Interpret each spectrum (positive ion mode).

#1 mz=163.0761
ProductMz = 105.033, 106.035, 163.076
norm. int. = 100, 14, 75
assignment = C7H5O+ (loss of C3H6O), -, C10H11O2+ (precursor)
Annotation?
Ion formula C10H11O2+; adduct and structure open. May be an in-source fragment. RT = 4.0 min

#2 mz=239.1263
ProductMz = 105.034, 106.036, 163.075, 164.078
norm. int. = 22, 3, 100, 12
assignment = C7H5O+, -, C10H11O2+ (loss of C3H8O2), -
Identity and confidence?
Likely formula C13H18O4 ([M+H]+, ion C13H19O4+). RT = 4.0 min.
Ranked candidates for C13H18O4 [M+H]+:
1-(2-hydroxypropoxy)propan-2-yl benzoate, CC(O)COCC(C)OC(=O)c1ccccc1, p=0.30
3-(3-hydroxypropoxy)propyl benzoate, O=C(OCCCOCCCO)c1ccccc1, p=0.12
2-(2-hydroxypropoxy)propyl benzoate, CC(O)COC(C)COC(=O)c1ccccc1, p=0.06
1-(1-hydroxypropan-2-yloxy)propan-2-yl benzoate, CC(CO)OCC(C)OC(=O)c1ccccc1, p=0.06
2-(1-hydroxypropan-2-yloxy)propyl benzoate, CC(CO)OC(C)COC(=O)c1ccccc1, p=0.03
not listed, p=0.43

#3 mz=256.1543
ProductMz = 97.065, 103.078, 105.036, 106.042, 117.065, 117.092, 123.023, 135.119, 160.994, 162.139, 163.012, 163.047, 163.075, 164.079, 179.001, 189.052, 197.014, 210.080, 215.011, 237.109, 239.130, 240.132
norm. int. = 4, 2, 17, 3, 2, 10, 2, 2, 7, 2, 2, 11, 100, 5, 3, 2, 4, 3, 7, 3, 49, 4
assignment = C6H9O+, -, -, -, -, C6H13O2+, -, -, -, -, -, -, C10H11O2+ (loss of C3H11NO2), -, -, -, -, -, -, -, C13H19O4+ (loss of NH3), -
Annotation?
Likely formula C13H18O4 ([M+NH4]+, ion C13H22NO4+). Likely class: Benzene and substituted derivatives. RT = 4.1 min

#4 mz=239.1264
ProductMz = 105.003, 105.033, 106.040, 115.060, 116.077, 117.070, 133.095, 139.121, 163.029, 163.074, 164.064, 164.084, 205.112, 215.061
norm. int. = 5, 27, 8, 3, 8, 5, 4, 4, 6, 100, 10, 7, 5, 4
assignment = -, C7H5O+, -, -, -, C9H9+, -, -, -, C10H11O2+ (loss of C3H8O2), -, -, -, -
What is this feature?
Likely formula C13H18O4 ([M+H]+, ion C13H19O4+). Likely class: Benzene and substituted derivatives. RT = 4.3 min.
Ranked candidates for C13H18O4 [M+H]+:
1-(2-hydroxypropoxy)propan-2-yl benzoate, CC(O)COCC(C)OC(=O)c1ccccc1, p=0.30
3-(3-hydroxypropoxy)propyl benzoate, O=C(OCCCOCCCO)c1ccccc1, p=0.12
2-(2-hydroxypropoxy)propyl benzoate, CC(O)COC(C)COC(=O)c1ccccc1, p=0.06
1-(1-hydroxypropan-2-yloxy)propan-2-yl benzoate, CC(CO)OCC(C)OC(=O)c1ccccc1, p=0.06
2-(1-hydroxypropan-2-yloxy)propyl benzoate, CC(CO)OC(C)COC(=O)c1ccccc1, p=0.03
not listed, p=0.43

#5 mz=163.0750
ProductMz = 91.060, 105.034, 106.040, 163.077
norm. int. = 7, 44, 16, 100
assignment = -, C7H5O+ (loss of C3H6O), -, C10H11O2+ (precursor)
Which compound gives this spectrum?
Ion formula C10H11O2+; adduct and structure open. May be an in-source fragment. RT = 4.7 min

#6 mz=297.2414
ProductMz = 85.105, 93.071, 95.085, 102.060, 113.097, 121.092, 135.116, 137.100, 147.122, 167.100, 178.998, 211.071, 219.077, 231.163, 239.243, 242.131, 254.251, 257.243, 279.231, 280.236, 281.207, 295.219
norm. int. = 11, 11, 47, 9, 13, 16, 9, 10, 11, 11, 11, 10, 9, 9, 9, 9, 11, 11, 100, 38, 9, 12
assignment = -, C7H9+, C7H11+, -, C7H13O+, -, C10H15+, -, -, -, -, -, -, -, -, -, -, -, C18H31O2+ (loss of H2O), -, -, -
Best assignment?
Ion formula C18H33O3+; adduct and structure open. RT = 4.9 min

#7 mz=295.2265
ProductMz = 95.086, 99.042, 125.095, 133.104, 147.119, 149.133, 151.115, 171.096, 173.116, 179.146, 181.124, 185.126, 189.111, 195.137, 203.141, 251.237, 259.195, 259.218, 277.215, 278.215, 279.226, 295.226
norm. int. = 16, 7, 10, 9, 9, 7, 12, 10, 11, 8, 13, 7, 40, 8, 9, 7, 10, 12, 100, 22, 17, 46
assignment = C7H11+, -, C8H13O+, -, -, C11H17+, -, -, C9H17O3+, -, -, -, -, C12H19O2+, -, C17H31O+ (loss of CO2), -, -, C18H29O2+ (loss of H2O), -, -, -
What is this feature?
Ion formula C18H31O3+; adduct and structure open. RT = 5.3 min

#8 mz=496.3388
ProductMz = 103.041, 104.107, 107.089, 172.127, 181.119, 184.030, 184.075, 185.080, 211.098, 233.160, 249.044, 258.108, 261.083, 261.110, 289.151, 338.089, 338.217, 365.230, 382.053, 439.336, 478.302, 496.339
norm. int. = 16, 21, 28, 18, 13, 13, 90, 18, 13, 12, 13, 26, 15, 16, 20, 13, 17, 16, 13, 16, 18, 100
assignment = -, C5H14NO+, -, -, -, -, -, -, C11H15O4+, -, -, C8H21NO6P+, -, -, -, -, -, -, -, -, -, C24H51NO7P+ (precursor)
Identity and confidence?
Fragments are those of a lysophosphatidylcholine. Mass fits LPC 16:0, C24H50NO7P, as [M+H]+. The spectrum gives chain length, not branching or attachment site. RT = 5.8 min

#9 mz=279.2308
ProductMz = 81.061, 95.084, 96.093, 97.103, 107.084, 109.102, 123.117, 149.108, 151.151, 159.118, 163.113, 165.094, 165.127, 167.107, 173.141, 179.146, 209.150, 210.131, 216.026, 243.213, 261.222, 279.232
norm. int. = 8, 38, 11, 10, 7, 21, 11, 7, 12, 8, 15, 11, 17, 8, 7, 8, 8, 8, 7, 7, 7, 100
assignment = -, C7H11+, -, C7H13+, C8H11+, C8H13+, C9H15+, -, -, -, C11H15O+, -, C11H17O+, C10H15O2+, -, -, -, -, -, C18H27+ (loss of 2 H2O), C18H29O+ (loss of H2O), C18H31O2+ (precursor)
Best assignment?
Ion formula C18H31O2+; adduct and structure open. RT = 5.9 min

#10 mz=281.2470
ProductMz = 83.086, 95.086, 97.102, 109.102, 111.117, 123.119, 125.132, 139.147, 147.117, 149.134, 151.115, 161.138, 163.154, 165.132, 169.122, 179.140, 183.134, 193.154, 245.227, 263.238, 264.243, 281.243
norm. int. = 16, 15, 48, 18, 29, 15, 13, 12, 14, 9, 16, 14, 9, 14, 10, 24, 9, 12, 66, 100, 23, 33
assignment = C6H11+, C7H11+, C7H13+, C8H13+, C8H15+, -, C9H17+, C10H19+, C11H15+, -, -, -, -, -, C10H17O2+, -, -, -, C18H29+ (loss of 2 H2O), C18H31O+ (loss of H2O), -, -
Identity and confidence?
Ion formula C18H33O2+; adduct and structure open. RT = 6.2 min

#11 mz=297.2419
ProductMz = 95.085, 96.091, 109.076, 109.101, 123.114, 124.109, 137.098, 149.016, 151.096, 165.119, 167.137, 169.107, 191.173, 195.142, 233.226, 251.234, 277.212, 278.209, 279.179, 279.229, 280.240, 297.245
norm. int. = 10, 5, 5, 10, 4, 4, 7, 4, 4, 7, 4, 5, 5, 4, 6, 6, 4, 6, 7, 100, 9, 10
assignment = C7H11+, -, -, C8H13+, -, -, C9H13O+, -, -, -, -, -, -, -, C17H29+ (loss of CH2O2 + H2O), -, -, -, -, C18H31O2+ (loss of H2O), -, C18H33O3+ (precursor)
Annotation?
Ion formula C18H33O3+; adduct and structure open. RT = 6.3 min

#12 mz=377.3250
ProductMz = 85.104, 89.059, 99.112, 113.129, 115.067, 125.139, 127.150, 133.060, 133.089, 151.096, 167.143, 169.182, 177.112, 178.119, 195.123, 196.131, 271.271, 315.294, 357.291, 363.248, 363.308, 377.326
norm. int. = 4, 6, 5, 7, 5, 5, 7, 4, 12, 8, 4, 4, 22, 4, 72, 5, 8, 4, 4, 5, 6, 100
assignment = -, -, -, -, -, -, C9H19+, -, -, C6H15O4+, C11H19O+, -, -, -, C8H19O5+, -, -, -, -, -, C20H43O5+ (loss of CH2), C21H45O5+ (precursor)
Which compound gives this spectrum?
Likely formula C21H44O5 ([M+H]+, ion C21H45O5+). Likely class: Organooxygen compounds. RT = 6.7 min.
Ranked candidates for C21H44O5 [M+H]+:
2-[2-[2-(2-tridecoxyethoxy)ethoxy]ethoxy]ethanol, CCCCCCCCCCCCCOCCOCCOCCOCCO, p=0.38
1-[2-[2-[2-(2-hexoxyethoxy)ethoxy]ethoxy]ethoxy]heptane, CCCCCCCOCCOCCOCCOCCOCCCCCC, p=0.07
2-[2-[2-(2-tridecan-6-yloxyethoxy)ethoxy]ethoxy]ethanol, CCCCCCCC(CCCCC)OCCOCCOCCOCCO, p=0.07
2-[2-[2-(2-tridecan-5-yloxyethoxy)ethoxy]ethoxy]ethanol, CCCCCCCCC(CCCC)OCCOCCOCCOCCO, p=0.06
2-[2-[2-(2-tridecan-7-yloxyethoxy)ethoxy]ethoxy]ethanol, CCCCCCC(CCCCCC)OCCOCCOCCOCCO, p=0.05
not listed, p=0.37

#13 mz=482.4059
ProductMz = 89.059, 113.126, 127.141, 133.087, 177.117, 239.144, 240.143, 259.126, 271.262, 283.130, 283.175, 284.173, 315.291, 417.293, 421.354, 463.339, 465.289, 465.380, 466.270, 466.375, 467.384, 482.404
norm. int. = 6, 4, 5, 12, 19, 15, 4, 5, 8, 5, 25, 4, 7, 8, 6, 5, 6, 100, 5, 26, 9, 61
assignment = -, -, -, -, -, -, C9H22NO6+, -, -, -, C12H27O7+, C11H26NO7+, -, -, C23H49O6+ (loss of C2H7NO), -, -, C25H53O7+ (loss of NH3), -, C24H52NO7+ (loss of CH4), -, C25H56NO7+ (precursor)
Which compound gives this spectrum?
Ion formula C25H56NO7+; adduct and structure open. Likely class: Organooxygen compounds. RT = 6.7 min

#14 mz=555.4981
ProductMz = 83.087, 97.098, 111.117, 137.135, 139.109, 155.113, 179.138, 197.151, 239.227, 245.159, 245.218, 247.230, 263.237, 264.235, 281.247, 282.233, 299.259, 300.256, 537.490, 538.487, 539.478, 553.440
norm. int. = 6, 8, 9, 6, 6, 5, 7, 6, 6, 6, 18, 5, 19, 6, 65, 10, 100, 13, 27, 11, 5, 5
assignment = -, -, C8H15+, -, -, -, -, -, -, -, -, C14H31O3+, C18H31O+, -, C18H33O2+, -, C18H35O3+, -, C34H65O4+ (loss of H2O), -, -, -
Best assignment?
Ion formula C34H67O5+; adduct and structure open. RT = 9.5 min

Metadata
Species: Homo sapiens
Instrument: maXis
Sample metadata: clinical group: deceased; method: reverse phase C18, positive ESI, maXis II; treatment: decomposition of donor body outdoors; extract: 80% methanol; material: skin swab
Dataset: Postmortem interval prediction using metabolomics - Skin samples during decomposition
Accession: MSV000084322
